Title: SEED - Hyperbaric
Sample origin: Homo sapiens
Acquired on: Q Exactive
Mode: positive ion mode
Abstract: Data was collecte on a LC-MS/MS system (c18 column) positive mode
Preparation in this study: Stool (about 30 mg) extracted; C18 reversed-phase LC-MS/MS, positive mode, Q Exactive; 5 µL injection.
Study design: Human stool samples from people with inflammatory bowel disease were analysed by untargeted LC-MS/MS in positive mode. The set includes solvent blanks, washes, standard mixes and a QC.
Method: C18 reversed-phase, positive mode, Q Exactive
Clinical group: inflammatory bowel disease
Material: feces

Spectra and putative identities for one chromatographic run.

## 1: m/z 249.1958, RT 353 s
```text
moz=249.197 height=533 ion=C15H25N2O+ (precursor)
moz=156.138 height=143 ion=C9H18NO+ (C6H7N lost)
moz=130.159 height=1000 ion=C8H20N+ (C7H5NO lost)
moz=74.097 height=78 ion=C4H12N+ (C11H13NO lost)
moz=57.070 height=260 ion=C4H9+ (C11H16N2O lost)
```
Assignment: Likely formula C15H24N2O ([M+H]+, ion C15H25N2O+). Likely class: Benzene and substituted derivatives.
Structure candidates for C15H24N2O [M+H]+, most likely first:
  1,1-dibutyl-3-phenylurea, CCCCN(CCCC)C(=O)Nc1ccccc1 (0.50)
  CC(C)CN(CC(C)C)C(=O)Nc1ccccc1 (0.20)
  none of these (0.30)

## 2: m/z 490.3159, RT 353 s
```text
moz=373.257 height=112
moz=372.254 height=1000 ion=C23H34NO3+ (C5H10O3 lost)
moz=354.242 height=208 ion=C23H32NO2+ (C5H12O4 lost)
moz=260.128 height=124 ion=C15H18NO3+
moz=242.118 height=113 ion=C15H16NO2+
moz=166.050 height=67 ion=C8H8NO3+
moz=135.117 height=47 ion=C10H15+
moz=121.101 height=73 ion=C9H13+
moz=107.085 height=42 ion=C8H11+
moz=95.086 height=104 ion=C7H11+
moz=93.070 height=65 ion=C7H9+
moz=85.029 height=225 ion=C4H5O2+
moz=81.070 height=107 ion=C6H9+
moz=79.054 height=44 ion=C6H7+
moz=67.055 height=72 ion=C5H7+
moz=60.081 height=42 ion=C3H10N+
```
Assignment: Likely formula C28H43NO6 ([M+H]+, ion C28H44NO6+).

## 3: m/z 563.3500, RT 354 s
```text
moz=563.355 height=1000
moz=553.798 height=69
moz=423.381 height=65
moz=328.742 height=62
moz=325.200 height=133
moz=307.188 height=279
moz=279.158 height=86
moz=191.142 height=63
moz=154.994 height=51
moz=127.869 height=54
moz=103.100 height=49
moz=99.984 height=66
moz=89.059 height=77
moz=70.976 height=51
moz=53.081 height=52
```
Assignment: No confident match or formula.

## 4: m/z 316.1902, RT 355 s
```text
moz=316.191 height=655 ion=C19H26NO3+ (precursor)
moz=231.102 height=133 ion=C14H15O3+ (C5H11N lost)
moz=213.091 height=134 ion=C14H13O2+ (C5H13NO lost)
moz=194.154 height=121 ion=C12H20NO+ (C7H6O2 lost)
moz=187.076 height=53 ion=C12H11O2+ (C7H15NO lost)
moz=168.138 height=67
moz=149.060 height=40
moz=136.047 height=46
moz=135.044 height=1000 ion=C8H7O2+ (C11H19NO lost)
moz=112.076 height=237 ion=C6H10NO+
moz=86.097 height=970 ion=C5H12N+
moz=84.081 height=74 ion=C5H10N+
moz=69.070 height=49
```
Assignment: [M+H]+ of C19H25NO3. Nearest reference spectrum piperettine, O=C(CCCCC=Cc1ccc2c(c1)OCO2)N1CCCCC1; the fit is partial, so an isomer is as likely. Class: Benzodioxoles.

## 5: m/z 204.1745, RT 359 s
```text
moz=204.175 height=266 ion=C14H22N+ (precursor)
moz=134.997 height=43
moz=131.974 height=52
moz=113.964 height=117
moz=106.065 height=1000 ion=C7H8N+ (C7H14 lost)
```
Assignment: Ion formula C14H22N+; adduct and structure open.

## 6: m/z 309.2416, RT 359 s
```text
moz=192.139 height=65
moz=149.133 height=70 ion=C11H17+ (C8H16O3 lost)
moz=135.117 height=152 ion=C10H15+ (C9H18O3 lost)
moz=133.101 height=63 ion=C10H13+ (C9H20O3 lost)
moz=123.117 height=47 ion=C9H15+ (C10H18O3 lost)
moz=122.105 height=50
moz=121.101 height=478 ion=C9H13+ (C10H20O3 lost)
moz=109.101 height=296 ion=C8H13+
moz=107.086 height=362 ion=C8H11+
moz=105.070 height=67 ion=C8H9+
moz=97.101 height=75 ion=C7H13+
moz=95.086 height=935 ion=C7H11+
moz=93.070 height=585 ion=C7H9+
moz=91.054 height=95 ion=C7H7+
moz=90.977 height=256
moz=83.086 height=139 ion=C6H11+
moz=81.070 height=988 ion=C6H9+
moz=79.054 height=364 ion=C6H7+
moz=71.050 height=57 ion=C4H7O+
moz=69.070 height=215 ion=C5H9+
moz=67.055 height=1000 ion=C5H7+
moz=55.055 height=281 ion=C4H7+
```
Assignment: Ion formula C19H33O3+; adduct and structure open.
Structure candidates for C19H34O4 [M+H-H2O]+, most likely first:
  Avocadyne Acetate, C#CCCCCCCCCCCCC(O)CC(O)COC(C)=O (0.11)
  none of these (0.89)

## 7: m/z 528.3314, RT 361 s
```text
moz=493.315 height=162
moz=492.312 height=1000 ion=C31H42NO4+ (2 H2O lost)
moz=339.268 height=431 ion=C24H35O+ (C7H11NO5 lost)
moz=321.258 height=403 ion=C24H33+
moz=236.092 height=353 ion=C12H14NO4+
moz=215.180 height=214 ion=C16H23+
moz=211.148 height=172 ion=C16H19+
moz=201.164 height=94 ion=C15H21+
moz=177.127 height=79 ion=C12H17O+
moz=161.133 height=166 ion=C12H17+
moz=159.117 height=157 ion=C12H15+
moz=154.050 height=153 ion=C7H8NO3+
moz=149.133 height=153 ion=C11H17+
moz=147.117 height=78 ion=C11H15+
moz=135.117 height=186 ion=C10H15+
moz=121.101 height=170 ion=C9H13+
moz=119.086 height=187 ion=C9H11+
moz=109.101 height=203 ion=C8H13+
moz=107.086 height=195 ion=C8H11+
moz=105.070 height=87 ion=C8H9+
moz=95.085 height=86 ion=C7H11+
moz=81.070 height=185 ion=C6H9+
```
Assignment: Likely formula C31H45NO6 ([M+H]+, ion C31H46NO6+). Likely class: Steroids and steroid derivatives.
Structure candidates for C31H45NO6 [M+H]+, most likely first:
  CC(CCC(=O)Nc1ccc(O)c(C(=O)O)c1)C1CCC2C3CCC4CC(O)CCC4(C)C3CC(O)C12C (in silico) (0.15)
  CC(CCC(=O)Nc1ccc(O)c(C(=O)O)c1)C1CCC2C3C(O)CC4CC(O)CCC4(C)C3CCC12C (0.06)
  none of these (0.79)

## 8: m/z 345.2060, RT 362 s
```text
moz=345.206 height=197 ion=C21H29O4+ (precursor)
moz=300.204 height=143
moz=299.200 height=1000 ion=C20H27O2+ (CH2O2 lost)
moz=267.175 height=79 ion=C19H23O+ (C2H6O3 lost)
moz=257.153 height=146 ion=C17H21O2+ (C4H8O2 lost)
moz=245.154 height=109 ion=C16H21O2+ (C5H8O2 lost)
moz=229.122 height=48 ion=C15H17O2+ (C6H12O2 lost)
moz=219.138 height=72 ion=C14H19O2+ (C7H10O2 lost)
moz=205.123 height=294 ion=C13H17O2+ (C8H12O2 lost)
moz=90.977 height=239
```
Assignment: Likely formula C21H28O4 ([M+H]+, ion C21H29O4+). Likely class: Prenol lipids.
Structure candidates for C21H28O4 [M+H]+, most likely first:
  Triptobenzene H, COc1c(C(C)C)cc(O)c2c1CCC1C(C)=C(C(=O)O)CCC21C (0.08)
  COc1c(C(C)C)cc2c(c1O)CC13CCCC(C)(C(=O)O1)C3CC2 (0.03)
  COc1c(C(C)C)cc2c(c1O)C13CCC(OC1=O)C(C)(C)C3CC2 (0.03)
  none of these (0.86)
